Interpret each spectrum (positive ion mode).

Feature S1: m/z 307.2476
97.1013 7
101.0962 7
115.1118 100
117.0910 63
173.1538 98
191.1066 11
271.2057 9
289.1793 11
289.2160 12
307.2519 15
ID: Assigned ions: 173.1538 C10H21O2+, 117.0910 C6H13O2+, 115.1118 C7H15O+, 101.0962 C6H13O+, 97.1013 C7H13+. C16H35O5+; most likely C16H34O5 as [M+H]+. No structure assigned. Likely class: Organooxygen compounds. Eluted at 4.5 min.

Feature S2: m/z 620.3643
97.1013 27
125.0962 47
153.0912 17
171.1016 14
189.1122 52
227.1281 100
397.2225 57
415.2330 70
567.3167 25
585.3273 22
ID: Peaks explained: 415.2330 C21H35O8+, 397.2225 C21H33O7+, 227.1281 C12H19O4+. Tentative composition C30H54NO12+. Eluted at 4.9 min.

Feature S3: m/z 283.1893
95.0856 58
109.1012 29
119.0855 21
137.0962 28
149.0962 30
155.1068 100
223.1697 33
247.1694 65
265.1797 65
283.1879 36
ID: Fragment formulas: 265.1797 C16H25O3+, 247.1694 C16H23O2+, 155.1068 C9H15O2+, 95.0856 C7H11+. Composition C16H27O4+; not identified further. Eluted at 4.5 min.

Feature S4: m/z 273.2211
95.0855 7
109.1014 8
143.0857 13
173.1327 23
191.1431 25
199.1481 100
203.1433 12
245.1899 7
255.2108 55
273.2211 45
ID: Fragments: 255.2108 C19H27+, 199.1481 C15H19+, 191.1431 C13H19O+. Composition C19H29O+; not identified further. Eluted at 4.4 min.

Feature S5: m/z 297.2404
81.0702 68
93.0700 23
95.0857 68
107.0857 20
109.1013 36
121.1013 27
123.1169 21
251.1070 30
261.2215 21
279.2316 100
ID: Fragments: 279.2316 C18H31O2+, 95.0857 C7H11+, 81.0702 C6H9+. Composition C18H33O3+; not identified further. Eluted at 4.5 min.

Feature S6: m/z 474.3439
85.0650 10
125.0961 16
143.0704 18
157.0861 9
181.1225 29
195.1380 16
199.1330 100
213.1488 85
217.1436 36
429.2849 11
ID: Main product ions: 217.1436 C11H21O4+, 213.1488 C12H21O3+, 199.1330 C11H19O3+. C25H48NO7+; most likely C25H44O7 as [M+NH4]+. No structure assigned. Likely class: Carboxylic acids and derivatives. Eluted at 4.8 min.

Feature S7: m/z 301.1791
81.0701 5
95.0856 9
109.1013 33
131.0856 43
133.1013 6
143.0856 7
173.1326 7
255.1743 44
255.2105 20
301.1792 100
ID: Main product ions: 255.1743 C18H23O+, 131.0856 C10H11+, 109.1013 C8H13+. C19H25O3+; most likely C19H24O3 as [M+H]+. No structure assigned. Eluted at 4.8 min.
Structure candidates for C19H24O3 [M+H]+, most likely first: Angustanoic acid G, CC(=O)c1ccc2c(c1)CCC1C(C)(C(=O)O)CCCC21C 49%; none of these 51%

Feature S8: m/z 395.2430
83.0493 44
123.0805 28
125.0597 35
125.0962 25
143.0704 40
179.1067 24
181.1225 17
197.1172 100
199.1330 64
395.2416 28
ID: Fragment formulas: 199.1330 C11H19O3+, 197.1172 C11H17O3+. C22H35O6+; most likely C22H34O6 as [M+H]+. No structure assigned. Eluted at 4.4 min.
Structure candidates for C22H34O6 [M+H]+, most likely first: CCC1CC2CCC(O2)C(C)C(=O)OC(CC)CC2C=CC(O2)C(C)C(=O)O1 (in silico) 13%; none of these 87%

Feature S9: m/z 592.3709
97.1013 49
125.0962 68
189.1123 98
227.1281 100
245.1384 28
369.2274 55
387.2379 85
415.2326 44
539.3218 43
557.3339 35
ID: Main product ions: 387.2379 C20H35O7+, 227.1281 C12H19O4+, 189.1123 C9H17O4+, 125.0962 C8H13O+. C29H54NO11+; most likely C29H50O11 as [M+NH4]+. No structure assigned. Eluted at 4.8 min.

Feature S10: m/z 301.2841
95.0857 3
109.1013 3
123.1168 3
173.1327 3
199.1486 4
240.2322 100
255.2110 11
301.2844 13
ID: C17H37N2O2+; most likely C17H36N2O2 as [M+H]+. No structure assigned. Eluted at 4.4 min.
Structure candidates for C17H36N2O2 [M+H]+, most likely first: lauramidopropyl dimethylamine oxide, CCCCCCCCCCCC(=O)NCCC[N+](C)(C)[O-] 38%; none of these 62%

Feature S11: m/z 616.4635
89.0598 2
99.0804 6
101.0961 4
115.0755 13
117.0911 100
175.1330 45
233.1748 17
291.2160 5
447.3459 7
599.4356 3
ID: Main product ions: 291.2160 C15H31O5+, 233.1748 C12H25O4+, 175.1330 C9H19O3+, 117.0911 C6H13O2+, 115.0755 C6H11O2+, 99.0804 C6H11O+. [M+NH4]+ of C30H62O11: PPG (10), CC(O)COC(C)COC(C)COC(C)COC(C)COC(C)COC(C)COC(C)COC(C)COC(C)CO, or an isomer much like it. Likely class: Organooxygen compounds. Eluted at 4.5 min.
Structure candidates for C30H62O11 [M+NH4]+, most likely first: PPG (10), CC(O)COC(C)COC(C)COC(C)COC(C)COC(C)COC(C)COC(C)COC(C)COC(C)CO 48%; CC(O)COC(C)COC(C)COC(C)COC(C)COCC(C)OCC(C)OCC(C)OCC(C)OCC(C)O 10%; none of these 42%

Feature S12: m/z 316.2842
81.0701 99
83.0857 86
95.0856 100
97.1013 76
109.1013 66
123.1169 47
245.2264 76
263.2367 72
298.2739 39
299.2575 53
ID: Fragments: 95.0856 C7H11+, 81.0701 C6H9+. Composition C18H38NO3+; not identified further. Eluted at 4.7 min.

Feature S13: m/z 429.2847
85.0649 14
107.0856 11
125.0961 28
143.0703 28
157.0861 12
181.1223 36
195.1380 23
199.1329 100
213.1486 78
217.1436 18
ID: Assigned ions: 213.1486 C12H21O3+, 199.1329 C11H19O3+, 181.1223 C11H17O2+, 143.0703 C7H11O3+. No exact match. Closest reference: Bonactin, CCC(O)CC1CCC(C(C)C(=O)OC(C)CC2CCC(C(C)C(=O)O)O2)O1 ([M+H]+ 401.2534), shifted by +28.0313 (+C2H4). (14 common, 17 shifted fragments) So [M+H]+ of C23H40O7. The formula is firmer than the structure. Eluted at 4.8 min.

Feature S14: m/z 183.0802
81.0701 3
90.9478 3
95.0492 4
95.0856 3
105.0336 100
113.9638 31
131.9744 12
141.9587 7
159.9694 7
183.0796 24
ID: Fragments: 105.0336 C7H5O+, 95.0492 C6H7O+. C13H10O, seen as [M+H]+; assigned to Benzophenone, O=C(c1ccccc1)c1ccccc1. Eluted at 4.8 min.
Structure candidates for C13H10O [M+H]+, most likely first: Benzophenone, O=C(c1ccccc1)c1ccccc1 94%; none of these 6%

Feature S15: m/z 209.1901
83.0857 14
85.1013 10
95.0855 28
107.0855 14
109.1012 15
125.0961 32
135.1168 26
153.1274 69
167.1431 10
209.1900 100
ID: Main product ions: 153.1274 C10H17O+, 135.1168 C10H15+, 125.0961 C8H13O+, 109.1012 C8H13+, 95.0855 C7H11+, 83.0857 C6H11+. Composition C14H25O+; not identified further. Eluted at 4.7 min.
Structure candidates for C14H26O2 [M+H-H2O]+, most likely first: 2,4,7,9-Tetramethyl-5-decyne-4,7-diol, CC(C)CC(C)(O)C#CC(C)(O)CC(C)C 30%; none of these 70%

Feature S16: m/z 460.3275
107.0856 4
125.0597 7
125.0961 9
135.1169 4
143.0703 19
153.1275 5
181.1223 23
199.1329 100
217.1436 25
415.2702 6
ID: Main product ions: 217.1436 C11H21O4+, 199.1329 C11H19O3+. C24H46NO7+; most likely C24H42O7 as [M+NH4]+. No structure assigned. Eluted at 4.5 min.
Structure candidates for C24H42O7 [M+NH4]+, most likely first: ethyl homononactyl homononactate, CCOC(=O)C(C)C1CCC(CC(CC)OC(=O)C(C)C2CCC(CC(O)CC)O2)O1 41%; none of these 59%

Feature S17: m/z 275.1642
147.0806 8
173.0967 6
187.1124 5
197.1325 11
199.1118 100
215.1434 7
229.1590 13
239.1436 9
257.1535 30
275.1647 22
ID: Fragments: 257.1535 C17H21O2+, 229.1590 C16H21O+, 199.1118 C14H15O+. Composition C17H23O3+; not identified further. Eluted at 4.8 min.

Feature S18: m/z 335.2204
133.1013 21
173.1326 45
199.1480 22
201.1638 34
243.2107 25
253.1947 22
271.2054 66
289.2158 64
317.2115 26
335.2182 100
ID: The precursor loses H2O (water) to 317.2115, CH2O2 (formic acid (or H2O + CO)) to 289.2158. Level 3: C20H30O4 | [M+H]+ | C=CC1(C)CC(O)C2(CCC3C(C)(C(=O)O)CCCC3(C)C2=O)C1 or isomer. Eluted at 4.7 min.

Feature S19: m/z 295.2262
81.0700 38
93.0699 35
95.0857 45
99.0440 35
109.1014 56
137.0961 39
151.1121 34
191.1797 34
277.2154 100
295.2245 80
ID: Main product ions: 277.2154 C18H29O2+, 137.0961 C9H13O+, 109.1014 C8H13+, 95.0857 C7H11+, 93.0699 C7H9+, 81.0700 C6H9+. Level 3: C18H30O3 | [M+H]+ | FA 18:3;O or isomer. Eluted at 4.7 min.

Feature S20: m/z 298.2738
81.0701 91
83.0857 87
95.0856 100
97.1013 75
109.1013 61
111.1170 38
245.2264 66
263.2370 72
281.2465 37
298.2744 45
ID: Main product ions: 95.0856 C7H11+, 81.0701 C6H9+. Composition C18H36NO2+; not identified further. Likely class: Fatty Acyls. Eluted at 4.6 min.

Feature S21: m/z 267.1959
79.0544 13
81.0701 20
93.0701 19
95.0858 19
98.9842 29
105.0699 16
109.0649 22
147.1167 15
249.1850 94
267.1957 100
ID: Fragment formulas: 249.1850 C16H25O2+, 109.0649 C7H9O+. Composition C16H27O3+; not identified further. Eluted at 4.5 min.

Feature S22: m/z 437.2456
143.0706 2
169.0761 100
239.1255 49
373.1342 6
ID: Unknown. Eluted at 4.6 min.

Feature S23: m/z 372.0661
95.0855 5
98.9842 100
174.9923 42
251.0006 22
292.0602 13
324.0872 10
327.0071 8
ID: Not annotated. Eluted at 4.7 min.

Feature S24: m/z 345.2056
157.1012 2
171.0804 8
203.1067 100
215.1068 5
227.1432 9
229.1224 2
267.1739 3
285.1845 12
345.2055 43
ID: Main product ions: 285.1845 C19H25O2+, 203.1067 C13H15O2+. C21H29O4+; most likely C21H28O4 as [M+H]+. No structure assigned. Likely class: Prenol lipids. Eluted at 4.7 min.
Structure candidates for C21H28O4 [M+H]+, most likely first: Methyl 15-hydroxy-7-oxodehydroabietate, COC(=O)C1(C)CCCC2(C)c3ccc(C(C)(C)O)cc3C(=O)CC12 38%; COC(=O)C1(C)CCCC2(C)c3cc(OC)c(C(C)=O)cc3CCC12 27%; COC(=O)C1(C)CCCC2(C)c3cc(O)c(C(C)C)cc3C(=O)CC12 5%; none of these 30%

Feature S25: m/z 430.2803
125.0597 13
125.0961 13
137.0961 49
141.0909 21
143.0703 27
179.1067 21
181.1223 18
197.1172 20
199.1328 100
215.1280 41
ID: Fragments: 215.1280 C11H19O4+, 199.1328 C11H19O3+, 137.0961 C9H13O+. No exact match. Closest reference: 2-[5-[2-[2-[5-(2-oxopropyl)oxolan-2-yl]propanoyloxy]butyl]oxolan-2-yl]propanoic acid, CCC(CC1CCC(C(C)C(=O)O)O1)OC(=O)C(C)C1CCC(CC(C)=O)O1 ([M+NH4]+ 416.2643), shifted by +14.0157 (+CH2). 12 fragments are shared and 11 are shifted. Likely C22H36O7, observed as [M+NH4]+. Likely change: one more CH2 (methylated form or homolog). The scaffold is a hypothesis. Eluted at 4.7 min.

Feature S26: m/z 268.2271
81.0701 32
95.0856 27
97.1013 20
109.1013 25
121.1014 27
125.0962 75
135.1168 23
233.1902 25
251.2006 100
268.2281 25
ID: Composition C16H30NO2+; not identified further. Eluted at 4.8 min.

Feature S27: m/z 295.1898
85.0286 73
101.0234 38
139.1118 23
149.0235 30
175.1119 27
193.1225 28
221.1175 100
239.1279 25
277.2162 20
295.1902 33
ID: Fragments: 221.1175 C13H17O3+, 193.1225 C12H17O2+, 175.1119 C12H15O+, 149.0235 C8H5O3+, 101.0234 C4H5O3+, 85.0286 C4H5O2+. C17H27O4+; most likely C17H26O4 as [M+H]+. No structure assigned. Eluted at 4.8 min.

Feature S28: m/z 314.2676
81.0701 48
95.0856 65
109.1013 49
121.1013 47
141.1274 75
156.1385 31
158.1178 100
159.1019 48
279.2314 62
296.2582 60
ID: Fragment formulas: 296.2582 C18H34NO2+, 279.2314 C18H31O2+, 158.1178 C8H16NO2+, 141.1274 C9H17O+, 109.1013 C8H13+, 95.0856 C7H11+. Composition C18H36NO3+; not identified further. Likely class: Fatty Acyls. Eluted at 4.8 min.

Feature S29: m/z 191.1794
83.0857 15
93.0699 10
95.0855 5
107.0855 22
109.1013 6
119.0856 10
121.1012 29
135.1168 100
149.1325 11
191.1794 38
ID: Peaks explained: 135.1168 C10H15+, 121.1012 C9H13+, 107.0855 C8H11+. Composition C14H23+; not identified further. Eluted at 4.7 min.

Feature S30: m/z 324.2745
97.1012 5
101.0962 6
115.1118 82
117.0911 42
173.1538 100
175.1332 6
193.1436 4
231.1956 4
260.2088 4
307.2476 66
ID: Fragments: 307.2476 C16H35O5+, 173.1538 C10H21O2+, 117.0911 C6H13O2+, 115.1118 C7H15O+. C16H38NO5+; most likely C16H34O5 as [M+NH4]+. No structure assigned. Likely class: Organooxygen compounds. Eluted at 4.5 min.
Structure candidates for C16H34O5 [M+NH4]+, most likely first: CCCCOCC(C)OCC(C)OCC(C)OCC(C)O 45%; 3-[3-[3-(3-butoxypropoxy)propoxy]propoxy]propan-1-ol, CCCCOCCCOCCCOCCCOCCCO 16%; 2-[2-[2-(2-butoxypropoxy)propoxy]propoxy]propan-1-ol, CCCCOC(C)COC(C)COC(C)COC(C)CO 4%; none of these 35%

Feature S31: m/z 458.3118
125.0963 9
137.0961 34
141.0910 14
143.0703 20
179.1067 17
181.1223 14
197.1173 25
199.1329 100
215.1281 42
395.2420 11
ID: Fragment formulas: 215.1281 C11H19O4+, 199.1329 C11H19O3+. C24H44NO7+; most likely C24H40O7 as [M+NH4]+. No structure assigned. Eluted at 4.6 min.
Structure candidates for C24H40O7 [M+NH4]+, most likely first: CCOC(=O)C(C)C1CCC(CC(CC)OC(=O)C(C)C2CCC(CC(=O)CC)O2)O1 (in silico) 13%; none of these 87%

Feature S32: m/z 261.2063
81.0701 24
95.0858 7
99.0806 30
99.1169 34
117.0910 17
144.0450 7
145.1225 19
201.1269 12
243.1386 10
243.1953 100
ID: Assigned ions: 243.1953 C14H27O3+, 99.1169 C7H15+, 99.0806 C6H11O+. C14H29O4+; most likely C14H28O4 as [M+H]+. No structure assigned. Likely class: Fatty Acyls. Eluted at 4.5 min.

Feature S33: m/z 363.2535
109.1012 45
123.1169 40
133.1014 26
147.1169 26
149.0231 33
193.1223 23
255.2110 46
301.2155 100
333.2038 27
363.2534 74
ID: Fragment formulas: 301.2155 C20H29O2+, 255.2110 C19H27+. Composition C22H35O4+; not identified further. Eluted at 4.5 min.

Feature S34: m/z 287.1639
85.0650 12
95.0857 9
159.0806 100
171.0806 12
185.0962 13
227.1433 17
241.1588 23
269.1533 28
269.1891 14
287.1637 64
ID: Main product ions: 269.1533 C18H21O2+, 241.1588 C17H21O+, 227.1433 C16H19O+, 185.0962 C13H13O+, 171.0806 C12H11O+, 159.0806 C11H11O+. Composition C18H23O3+; not identified further. Eluted at 4.8 min.

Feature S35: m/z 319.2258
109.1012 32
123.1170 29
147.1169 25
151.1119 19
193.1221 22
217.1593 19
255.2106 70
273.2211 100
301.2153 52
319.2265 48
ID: Fragment formulas: 301.2153 C20H29O2+, 273.2211 C19H29O+, 255.2106 C19H27+. Composition C20H31O3+; not identified further. Likely class: Prenol lipids. Eluted at 4.7 min.

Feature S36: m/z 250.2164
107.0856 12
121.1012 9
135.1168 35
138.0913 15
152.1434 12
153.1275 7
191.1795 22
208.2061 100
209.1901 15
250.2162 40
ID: Fragment formulas: 208.2061 C14H26N+, 191.1795 C14H23+, 135.1168 C10H15+. Composition C16H28NO+; not identified further. Eluted at 4.7 min.

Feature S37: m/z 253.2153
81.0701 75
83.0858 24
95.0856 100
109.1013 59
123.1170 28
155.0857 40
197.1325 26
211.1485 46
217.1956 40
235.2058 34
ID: Peaks explained: 235.2058 C16H27O+, 217.1956 C16H25+, 123.1170 C9H15+, 109.1013 C8H13+, 95.0856 C7H11+, 81.0701 C6H9+. Composition C16H29O2+; not identified further. Eluted at 4.8 min.

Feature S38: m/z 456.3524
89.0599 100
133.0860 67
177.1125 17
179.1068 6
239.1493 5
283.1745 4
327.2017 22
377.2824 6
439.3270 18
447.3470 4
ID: Fragments: 327.2017 C14H31O8+, 133.0860 C6H13O3+, 89.0599 C4H9O2+. C22H50NO8+; most likely C22H46O8 as [M+NH4]+. No structure assigned. Likely class: Organooxygen compounds. Eluted at 4.8 min.
Structure candidates for C22H46O8 [M+NH4]+, most likely first: CCCCCCCCOCCOCCOCCOCCOCCOCCOCCO 50%; CCCCC(CC)COCCOCCOCCOCCOCCOCCOCCO 7%; none of these 43%

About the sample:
Source: Amycolatopsis
Acquired on: Q-Exactive
Preparation in this study: Cell culture extracts analysed by LC-MS/MS on a Q-Exactive instrument.
Study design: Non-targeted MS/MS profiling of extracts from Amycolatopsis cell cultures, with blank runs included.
Material: cell culture extract
Method: Q-Exactive LC-MS/MS
Study: Amycolatopsis Extracts
Repository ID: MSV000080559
